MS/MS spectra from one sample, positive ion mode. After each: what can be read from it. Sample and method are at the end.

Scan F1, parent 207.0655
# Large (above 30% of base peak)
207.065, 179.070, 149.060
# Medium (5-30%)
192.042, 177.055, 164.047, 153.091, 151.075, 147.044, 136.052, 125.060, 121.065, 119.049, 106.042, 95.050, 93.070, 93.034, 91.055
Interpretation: The ion is C11H11O4+. (p = 1.00). RT = 3.8 min.
Assigned peaks: m/z 91.055 C7H7+; m/z 93.034 C6H5O+; m/z 93.070 C7H9+; m/z 95.050 C6H7O+; m/z 106.042 C7H6O+•; m/z 119.049 C8H7O+; m/z 121.065 C8H9O+; m/z 125.060 C7H9O2+; m/z 136.052 C8H8O2+•; m/z 147.044 C9H7O2+; m/z 149.060 C9H9O2+; m/z 151.075 C9H11O2+; m/z 164.047 C9H8O3+•; m/z 177.055 C10H9O3+; m/z 179.070 C10H11O3+; m/z 192.042 C10H8O4+•; m/z 207.065 C11H11O4+ precursor

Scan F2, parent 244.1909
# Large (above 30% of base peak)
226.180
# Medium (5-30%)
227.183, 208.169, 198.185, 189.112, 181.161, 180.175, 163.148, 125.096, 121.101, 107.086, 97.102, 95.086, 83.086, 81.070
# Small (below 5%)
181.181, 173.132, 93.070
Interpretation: Ion C13H26NO3+, likely [M+H]+ of C13H25NO3; structure open. (p = 0.95). RT = 3.8 min.
Assigned peaks: m/z 81.070 C6H9+; m/z 83.086 C6H11+; m/z 93.070 C7H9+; m/z 95.086 C7H11+; m/z 97.102 C7H13+; m/z 107.086 C8H11+; m/z 121.101 C9H13+; m/z 125.096 C8H13O+; m/z 163.148 C12H19+; m/z 173.132 C13H17+; m/z 180.175 C12H22N+; m/z 198.185 C12H24NO+; m/z 208.169 C13H22NO+; m/z 226.180 C13H24NO2+
Candidates for C13H25NO3 [M+H]+, with the chance of each: 13-amino-13-oxotridecanoic acid, NC(=O)CCCCCCCCCCCC(=O)O (in silico) (0.21); none of these (0.79)

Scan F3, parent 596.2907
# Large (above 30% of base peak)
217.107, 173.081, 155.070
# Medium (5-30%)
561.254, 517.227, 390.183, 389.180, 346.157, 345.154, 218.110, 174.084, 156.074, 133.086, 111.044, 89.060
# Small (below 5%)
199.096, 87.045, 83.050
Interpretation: Ion C26H46NO14+, likely [M+NH4]+ of C26H42O14; structure open. (p = 0.91). RT = 3.8 min.
Assigned peaks: m/z 83.050 C5H7O+; m/z 89.060 C4H9O2+; m/z 111.044 C6H7O2+; m/z 155.070 C8H11O3+; m/z 173.081 C8H13O4+; m/z 199.096 C10H15O4+; m/z 217.107 C10H17O5+; m/z 345.154 C16H25O8+; m/z 389.180 C18H29O9+; m/z 517.227 C24H37O12+; m/z 561.254 C26H41O13+
Candidates for C26H42O14 [M+NH4]+, with the chance of each: O=C(O)CCCCC(=O)OCCOCCOC(=O)CCCCC(=O)OCCOCCOC(=O)CCCCC(=O)O (in silico) (0.19); none of these (0.81)

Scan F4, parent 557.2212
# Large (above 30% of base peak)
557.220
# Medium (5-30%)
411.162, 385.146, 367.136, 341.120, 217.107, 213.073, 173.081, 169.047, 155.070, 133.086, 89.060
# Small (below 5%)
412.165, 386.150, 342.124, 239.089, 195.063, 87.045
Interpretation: Ion C24H38NaO13+, likely [M+Na]+ of C24H38O13; structure open. Class: Carboxylic acids and derivatives. (p = 0.95). RT = 3.7 min.
Assigned peaks: m/z 87.045 C4H7O2+; m/z 89.060 C4H9O2+; m/z 155.070 C8H11O3+; m/z 169.047 C6H10NaO4+; m/z 173.081 C8H13O4+; m/z 195.063 C8H12NaO4+; m/z 213.073 C8H14NaO5+; m/z 217.107 C10H17O5+; m/z 239.089 C10H16NaO5+; m/z 341.120 C14H22NaO8+; m/z 367.136 C16H24NaO8+; m/z 385.146 C16H26NaO9+; m/z 411.162 C18H28NaO9+; m/z 557.220 C24H38NaO13+ precursor
Candidates for C24H38O13 [M+Na]+, with the chance of each: O=C(O)CCCCC(=O)OCCOC(=O)CCCCC(=O)OCCOC(=O)CCCCC(=O)OCCO (in silico) (0.14); none of these (0.86)

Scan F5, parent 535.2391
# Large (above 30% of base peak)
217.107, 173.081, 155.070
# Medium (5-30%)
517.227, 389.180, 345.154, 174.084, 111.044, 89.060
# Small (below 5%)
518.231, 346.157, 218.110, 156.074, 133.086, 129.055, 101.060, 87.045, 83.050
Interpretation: Ion C24H39O13+, likely [M+H]+ of C24H38O13; structure open. Class: Carboxylic acids and derivatives. (p = 0.90). RT = 3.7 min.
Assigned peaks: m/z 83.050 C5H7O+; m/z 89.060 C4H9O2+; m/z 111.044 C6H7O2+; m/z 129.055 C6H9O3+; m/z 155.070 C8H11O3+; m/z 173.081 C8H13O4+; m/z 217.107 C10H17O5+; m/z 345.154 C16H25O8+; m/z 389.180 C18H29O9+; m/z 517.227 C24H37O12+
Candidates for C24H38O13 [M+H]+, with the chance of each: O=C(O)CCCCC(=O)OCCOCCOC(=O)CCCCC(=O)OCCOC(=O)CCCCC(=O)O (in silico) (0.10); none of these (0.90)

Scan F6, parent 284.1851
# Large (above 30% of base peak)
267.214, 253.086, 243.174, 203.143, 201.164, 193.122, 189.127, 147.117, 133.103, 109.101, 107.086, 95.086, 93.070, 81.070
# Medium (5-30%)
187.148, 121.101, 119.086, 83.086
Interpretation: Ion C15H26NO4+, likely [M+NH4]+ of C15H22O4; structure open. (p = 0.96). RT = 3.8 min.
Assigned peaks: m/z 81.070 C6H9+; m/z 83.086 C6H11+; m/z 93.070 C7H9+; m/z 95.086 C7H11+; m/z 107.086 C8H11+; m/z 109.101 C8H13+; m/z 119.086 C9H11+; m/z 121.101 C9H13+; m/z 147.117 C11H15+; m/z 187.148 C14H19+; m/z 189.127 C13H17O+; m/z 193.122 C12H17O2+; m/z 203.143 C14H19O+

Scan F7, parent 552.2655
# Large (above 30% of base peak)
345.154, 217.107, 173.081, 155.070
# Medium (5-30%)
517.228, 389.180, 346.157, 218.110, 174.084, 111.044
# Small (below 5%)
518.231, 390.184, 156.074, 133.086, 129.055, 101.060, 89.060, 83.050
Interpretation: Ion C24H42NO13+, likely [M+NH4]+ of C24H38O13; structure open. Class: Carboxylic acids and derivatives. (p = 0.98). RT = 3.7 min.
Assigned peaks: m/z 111.044 C6H7O2+; m/z 155.070 C8H11O3+; m/z 173.081 C8H13O4+; m/z 217.107 C10H17O5+; m/z 345.154 C16H25O8+; m/z 389.180 C18H29O9+; m/z 517.228 C24H37O12+
Candidates for C24H38O13 [M+NH4]+, with the chance of each: O=C(O)CCCCC(=O)OCCOC(=O)CCCCC(=O)OCCOC(=O)CCCCC(=O)OCCO (in silico) (0.08); O=C(O)CCCCC(=O)OCCOCCOC(=O)CCCCC(=O)OCCOC(=O)CCCCC(=O)O (in silico) (0.03); none of these (0.89)

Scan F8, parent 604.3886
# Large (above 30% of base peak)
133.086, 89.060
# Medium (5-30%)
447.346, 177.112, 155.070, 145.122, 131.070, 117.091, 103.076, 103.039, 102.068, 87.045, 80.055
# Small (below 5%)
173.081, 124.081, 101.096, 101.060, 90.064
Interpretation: Ion C27H58NO13+, likely [M+NH4]+ of C27H54O13; structure open. (p = 0.92). RT = 3.8 min.
Assigned peaks: m/z 87.045 C4H7O2+; m/z 89.060 C4H9O2+; m/z 101.060 C5H9O2+; m/z 103.039 C4H7O3+; m/z 103.076 C5H11O2+; m/z 117.091 C6H13O2+; m/z 131.070 C6H11O3+; m/z 145.122 C8H17O2+; m/z 155.070 C8H11O3+
Candidates for C27H54O13 [M+NH4]+, with the chance of each: COCCOCCOCCOCCOCCOCCOCCOCCOCCOCCOCC(=O)OC(C)(C)C (0.10); none of these (0.90)

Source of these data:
Organism or sample type: Homo sapiens
Acquired on: Q Exactive
Study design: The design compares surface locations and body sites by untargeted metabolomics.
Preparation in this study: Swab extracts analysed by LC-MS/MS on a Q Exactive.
Material: skin swab
Area: right
Study: MS Human habitat Group 3
